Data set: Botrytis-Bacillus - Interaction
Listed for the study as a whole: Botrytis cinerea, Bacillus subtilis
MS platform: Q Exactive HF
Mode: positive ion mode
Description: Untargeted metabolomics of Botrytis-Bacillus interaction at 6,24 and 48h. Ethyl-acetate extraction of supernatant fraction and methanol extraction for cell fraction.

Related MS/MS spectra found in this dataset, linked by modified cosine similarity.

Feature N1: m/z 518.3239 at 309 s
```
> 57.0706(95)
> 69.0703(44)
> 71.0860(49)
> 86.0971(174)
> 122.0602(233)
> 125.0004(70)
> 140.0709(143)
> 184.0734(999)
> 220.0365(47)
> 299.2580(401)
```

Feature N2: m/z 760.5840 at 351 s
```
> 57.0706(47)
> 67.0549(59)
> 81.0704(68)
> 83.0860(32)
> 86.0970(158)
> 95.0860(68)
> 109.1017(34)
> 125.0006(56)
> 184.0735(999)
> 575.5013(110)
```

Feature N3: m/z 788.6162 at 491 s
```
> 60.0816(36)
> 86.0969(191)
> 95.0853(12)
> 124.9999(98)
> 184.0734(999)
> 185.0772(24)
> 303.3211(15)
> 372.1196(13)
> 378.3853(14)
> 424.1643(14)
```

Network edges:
N3 vs N2: delta m/z 28.0322, +C2H4
N2 vs N1: delta m/z 242.2601, +C16H34O

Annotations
N2: Level 3: PC 34:1 | C42H82NO8P | [M+H]+.
N3: Fragments are those of a phosphatidylcholine. Mass fits PC 36:1, C44H86NO8P, as [M+H]+.
N1: Lipid: LPC 18:3 (C26H48NO7P, [M+H]+).
